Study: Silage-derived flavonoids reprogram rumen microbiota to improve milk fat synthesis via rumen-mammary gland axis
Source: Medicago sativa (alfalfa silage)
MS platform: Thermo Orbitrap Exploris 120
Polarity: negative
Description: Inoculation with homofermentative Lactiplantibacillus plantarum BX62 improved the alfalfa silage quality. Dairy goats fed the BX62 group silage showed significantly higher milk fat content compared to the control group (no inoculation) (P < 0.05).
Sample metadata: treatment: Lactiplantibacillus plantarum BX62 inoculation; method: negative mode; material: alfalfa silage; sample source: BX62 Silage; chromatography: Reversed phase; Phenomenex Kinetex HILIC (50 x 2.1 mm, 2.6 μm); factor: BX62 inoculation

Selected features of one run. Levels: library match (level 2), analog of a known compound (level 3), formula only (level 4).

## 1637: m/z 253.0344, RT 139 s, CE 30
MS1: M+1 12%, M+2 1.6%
mass=59.0136;height=100[C2H3O2- loss of C9H6O5] mass=60.0169;height=1 mass=74.0244;height=5 mass=87.0084;height=47[C3H3O3- loss of C8H6O4] mass=88.0401;height=6 mass=103.0033;height=51[C3H3O4- loss of C8H6O3] mass=104.0068;height=1 mass=112.9875;height=2 mass=119.0496;height=1 mass=121.0290;height=73[C7H5O2- loss of C4H4O5] mass=122.0323;height=4 mass=130.9980;height=30[C4H3O5- loss of C7H6O2] mass=146.0453;height=1 mass=193.0716;height=2 mass=208.0971;height=1 mass=253.0338;height=3[precursor]
Result: Ion formula C11H9O7-; adduct and structure open. Confidence 1.00.

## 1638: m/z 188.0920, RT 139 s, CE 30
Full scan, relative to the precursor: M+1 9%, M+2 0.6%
mass=43.0188;height=8 mass=58.0296;height=1 mass=59.0135;height=2 mass=71.0136;height=1[C3H3O2- loss of C5H11NO2] mass=72.0816;height=1 mass=73.0292;height=1 mass=74.0245;height=1 mass=85.0655;height=1 mass=88.0401;height=1[C3H6NO2- loss of C5H8O2] mass=99.0084;height=2 mass=100.0764;height=8[C5H10NO- loss of C3H4O3] mass=116.0713;height=17[C5H10NO2- loss of C3H4O2] mass=125.0964;height=1 mass=126.0918;height=3[C7H12NO- loss of CH2O3] mass=141.8674;height=1 mass=142.0872;height=1[C7H12NO2- loss of CH2O2] mass=143.0710;height=1 mass=144.0452;height=4 mass=144.1025;height=25[C7H14NO2- loss of CO2] mass=145.1055;height=1 mass=170.0818;height=1[C8H12NO3- loss of H2O] mass=188.0920;height=100[precursor]
Result: Level 3: C8H15NO4 | [M-H]- | N-Lactoyl-valine (N-Lac-Val) or isomer | CC(O)C(O)=NC(C(=O)O)C(C)C

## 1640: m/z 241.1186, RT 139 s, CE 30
mass=59.0136;height=34[C2H3O2- loss of C9H14N2O2] mass=82.0295;height=12[C4H4NO- loss of C7H13NO3] mass=84.0452;height=2 mass=89.0244;height=2 mass=94.0296;height=3 mass=112.0399;height=6[C5H6NO2- loss of C6H11NO2] mass=119.0497;height=4[C8H7O- loss of C3H10N2O3] mass=123.0445;height=10[C7H7O2- loss of C4H10N2O2] mass=126.0918;height=3 mass=130.0869;height=7[C6H12NO2- loss of C5H5NO2] mass=141.1028;height=11[C7H13N2O- loss of C4H4O3] mass=169.0972;height=3 mass=169.1341;height=2 mass=178.0267;height=2 mass=193.0491;height=3 mass=197.1288;height=100[C10H17N2O2- loss of CO2] mass=198.1322;height=7 mass=211.0606;height=4 mass=223.0606;height=3 mass=226.0629;height=28 mass=227.0659;height=2 mass=241.1183;height=92[precursor]
Result: Ion C11H17N2O4-, likely [M-H]- of C11H18N2O4; structure open. Likely class: Carboxylic acids and derivatives. Confidence 0.99.
Candidates for C11H18N2O4 [M-H]-, with the chance of each: Pyroglutamylleucine, CC(C)CC(NC(=O)C1CCC(=O)N1)C(=O)O (13%); other (87%)

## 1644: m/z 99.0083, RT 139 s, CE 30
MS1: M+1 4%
mass=41.0031;height=1 mass=41.9983;height=1 mass=55.0187;height=63[C3H3O- loss of CO2] mass=56.0221;height=1 mass=59.0134;height=1 mass=71.0135;height=4[C3H3O2- loss of CO] mass=99.0084;height=100[precursor]
Result: Ion formula C4H3O3-; adduct and structure open. May be an in-source fragment. Confidence 1.00.

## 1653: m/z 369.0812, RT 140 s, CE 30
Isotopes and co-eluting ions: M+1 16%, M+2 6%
mass=57.0343;height=14[C3H5O-] mass=59.0135;height=2 mass=71.0136;height=3 mass=83.0135;height=3 mass=85.0292;height=100[C4H5O2-] mass=86.0326;height=2 mass=101.0241;height=7[C4H5O3-] mass=111.0084;height=27[C5H3O3-] mass=112.0013;height=2 mass=119.0497;height=3 mass=128.0347;height=7 mass=129.0188;height=34[C5H5O4-] mass=161.0456;height=3 mass=163.0397;height=9[C9H7O3-] mass=174.0165;height=4 mass=187.0243;height=2 mass=205.0346;height=39[C7H9O7- loss of C9H8O3] mass=223.0450;height=93[C7H11O8- loss of C9H6O2] mass=224.0491;height=4 mass=241.1190;height=3 mass=258.0365;height=4 mass=369.0803;height=8[precursor]
Result: Ion C16H17O10-, likely [M-H]- of C16H18O10; structure open. Confidence 0.99.
Candidates for C16H18O10 [M-H]-, with the chance of each: COC(C(O)C(=O)O)C(O)C(OC(=O)C=Cc1ccc(O)cc1)C(=O)O (in silico) (9%); COC(C(OC(=O)C=Cc1ccc(O)cc1)C(=O)O)C(O)C(O)C(=O)O (in silico) (4%); other (87%)

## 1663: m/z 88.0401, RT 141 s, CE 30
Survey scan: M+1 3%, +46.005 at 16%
mass=41.0032;height=11[C2HO- loss of CH5NO] mass=43.0188;height=100[C2H3O- loss of CH3NO] mass=59.0137;height=2 mass=60.9929;height=2 mass=71.0137;height=4[C3H3O2- loss of NH3] mass=88.0401;height=44[precursor]
Result: Ion formula C3H6NO2-; adduct and structure open. May be an in-source fragment. Confidence 1.00.

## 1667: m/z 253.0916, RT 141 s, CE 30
mass=59.0136;height=100[C2H3O2- loss of C7H14O6] mass=60.0168;height=1 mass=74.0245;height=5 mass=87.0084;height=48[C3H3O3- loss of C6H14O5] mass=88.0118;height=1 mass=88.0398;height=2 mass=103.0033;height=51[C3H3O4- loss of C6H14O4] mass=112.9877;height=1 mass=121.0290;height=71[C7H5O2- loss of C2H12O6] mass=122.0324;height=4 mass=130.9980;height=27[C4H3O5- loss of C5H14O3] mass=193.0715;height=1
Result: Ion formula C9H17O8-; adduct and structure open. Confidence 0.99.
Candidates for C7H14O6 [M+CH3COO]-, with the chance of each: Quebrachitol, COC1C(O)C(O)C(O)C(O)C1O (10%); Methyl beta-galactoside, COC1OC(CO)C(O)C(O)C1O (4%); other (86%)

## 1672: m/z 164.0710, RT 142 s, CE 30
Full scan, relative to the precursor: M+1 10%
mass=72.0089;height=33[C2H2NO2- loss of C7H8] mass=91.0550;height=5[C7H7- loss of C2H3NO2] mass=103.0549;height=6[C8H7- loss of CH3NO2] mass=147.0446;height=94[C9H7O2- loss of NH3] mass=148.0480;height=5 mass=164.0710;height=100[precursor]
Result: Ion formula C9H10NO2-; adduct and structure open. May be an in-source fragment. Confidence 1.00.
